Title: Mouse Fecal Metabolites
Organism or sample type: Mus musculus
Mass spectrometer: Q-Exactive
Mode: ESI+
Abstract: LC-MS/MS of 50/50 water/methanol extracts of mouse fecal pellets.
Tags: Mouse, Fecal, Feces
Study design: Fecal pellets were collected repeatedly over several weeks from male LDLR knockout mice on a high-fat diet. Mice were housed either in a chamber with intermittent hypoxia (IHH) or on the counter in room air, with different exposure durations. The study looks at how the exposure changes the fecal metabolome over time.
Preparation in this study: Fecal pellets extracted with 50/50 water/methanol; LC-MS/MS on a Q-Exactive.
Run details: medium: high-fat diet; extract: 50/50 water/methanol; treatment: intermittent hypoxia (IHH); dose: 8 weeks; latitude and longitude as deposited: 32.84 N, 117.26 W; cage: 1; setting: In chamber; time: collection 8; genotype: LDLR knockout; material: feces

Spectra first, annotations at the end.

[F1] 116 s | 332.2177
m/z 70.0654, 21 C4H8N+; 72.0810, 30 C4H10N+; 74.0602, 25 C3H8NO+; 86.0964, 100 C5H12N+; 87.1006, 10; 142.1227, 14 C8H16NO+; 157.1335, 10 C8H17N2O+; 173.1285, 35 C8H17N2O2+; 187.1442, 34 C9H19N2O2+; 201.1269, 20 C14H17O+; 215.1389, 30 C10H19N2O3+; 219.1338, 31 C9H19N2O4+; 269.1894, 16; 315.1943, 16
[F2] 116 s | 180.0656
m/z 94.0651, 100 C6H8N+; 95.0684, 7; 136.0759, 18 C8H10NO+; 138.0551, 11 C7H8NO2+; 162.0548, 12 C9H8NO2+; 180.0655, 50 C9H10NO3+ (precursor)
[F3] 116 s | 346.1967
m/z 70.0654, 10 C4H8N+; 72.0810, 100 C4H10N+; 86.0965, 68 C5H12N+; 118.0876, 6; 132.1020, 14 C6H14NO2+; 169.0970, 15 C8H13N2O2+; 183.1158, 8 C14H15+; 187.1080, 29 C8H15N2O3+; 201.1237, 25 C9H17N2O3+; 214.1188, 6 C9H16N3O3+; 215.1027, 23 C9H15N2O4+; 229.1180, 17 C10H17N2O4+; 233.1132, 7 C9H17N2O5+; 247.1283, 16 C10H19N2O5+
[F4] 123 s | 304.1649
m/z 70.0654, 11 C4H8N+; 72.0810, 100 C4H10N+ valine immonium; 86.0965, 19 C5H12N+; 135.0805, 19 C9H11O+; 146.0601, 7 C9H8NO+; 159.0916, 13 C10H11N2+ tryptophan immonium; 163.0752, 48 C10H11O2+; 188.0707, 83 C11H10NO2+ from *C(Cc1c[nH]c2ccccc12)C(=O)O; 189.0770, 12; 205.0971, 72 C11H13N2O2+ from *NC(Cc1c[nH]c2ccccc12)C(=O)O; 206.1007, 8; 287.1433, 8; 288.0892, 17; 304.1642, 13 C16H22N3O3+ (precursor)
[F5] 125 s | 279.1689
m/z 86.0964, 14 C5H12N+; 120.0809, 100 C8H10N+; 121.0842, 10; 132.1022, 5 C6H14NO2+; 279.1700, 6 C15H23N2O3+ (precursor)
[F6] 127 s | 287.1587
m/z 70.0654, 32 C4H8N+; 72.0810, 43 C4H10N+; 84.0444, 15 C4H6NO+; 84.0816, 26 C5H10N+; 85.0397, 100 C3H5N2O+; 86.0964, 66 C5H12N+; 116.0719, 13; 129.1023, 29 C6H13N2O+; 130.0865, 20 C6H12NO2+; 143.1195, 11; 147.1154, 16; 159.0916, 30 C10H11N2+; 197.1329, 11; 269.1935, 11
[F7] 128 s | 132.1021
m/z 69.0701, 5 C5H9+; 86.0964, 100 C5H12N+; 87.0996, 8; 99.0031, 5; 106.0651, 7; 122.0193, 11
[F8] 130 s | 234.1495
m/z 59.0495, 7 C3H7O+; 70.0660, 4 C4H8N+; 84.0816, 4 C5H10N+; 84.9605, 4; 86.0965, 8 C5H12N+; 148.0757, 17 C9H10NO+; 176.1070, 20 C11H14NO+; 188.1071, 5 C12H14NO+; 190.1258, 4; 192.1051, 4; 192.1384, 24 C12H18NO+; 193.1453, 4 C12H19NO+•; 216.1382, 25 C14H18NO+; 234.1486, 100 C14H20NO2+ (precursor)

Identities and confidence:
F1 (332.2177): Ion C15H30N3O5+, likely [M+H]+ of C15H29N3O5; structure open. Confidence 0.92.
Ranked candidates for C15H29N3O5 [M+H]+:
- Ile-Thr-Val, CCC(C)C(N)C(=O)NC(C(=O)NC(C(=O)O)C(C)C)C(C)O, p=17%
- something else, p=83%
F2 (180.0656): [M+H]+, C9H9NO3, CC(=O)Nc1ccc(C(=O)O)cc1, 4-Acetamidobenzoic acid [level 2]. Class: Benzenoids / Benzene and substituted derivatives.
F3 (346.1967): Ion C15H28N3O6+, likely [M+H]+ of C15H27N3O6; structure open. Likely class: Polypeptides. Confidence 0.98.
Ranked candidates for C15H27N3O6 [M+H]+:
- Val-Asp-Ile, CCC(C)C(NC(=O)C(CC(=O)O)NC(=O)C(N)C(C)C)C(=O)O, p=9%
- Val-Asp-Leu, CC(C)CC(NC(=O)C(CC(=O)O)NC(=O)C(N)C(C)C)C(=O)O, p=7%
- something else, p=84%
F4 (304.1649): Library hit: Val-trp; C16H21N3O3; [M+H]+; CC(C)C(N)C(=O)NC(Cc1c[nH]c2ccccc12)C(=O)O. Belongs to Organic acids and derivatives / Carboxylic acids and derivatives.
F5 (279.1689): Neutral formula C15H22N2O3 ([M+H]+); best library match H-Phe-Leu-OH, SMILES CC(C)CC(NC(=O)C(N)Cc1ccccc1)C(=O)O. The isomer Phenylalanylisoleucine (CCC(C)C(NC(=O)C(N)Cc1ccccc1)C(=O)O) fits about as well. Class: Carboxylic acids and derivatives.
F6 (287.1587): The ion is C13H23N2O5+.
F7 (132.1021): Ion C6H14NO2+, likely [M+H]+ of C6H13NO2; structure open. Likely class: Carboxylic acids and derivatives.
Ranked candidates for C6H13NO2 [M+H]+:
- Leucine, CC(C)CC(N)C(=O)O, p=48%
- Isoleucine, CCC(C)C(N)C(=O)O, p=8%
- Norleucine, CCCCC(N)C(=O)O, p=3%
- something else, p=41%
F8 (234.1495): The ion is C14H20NO2+. Confidence 0.97.
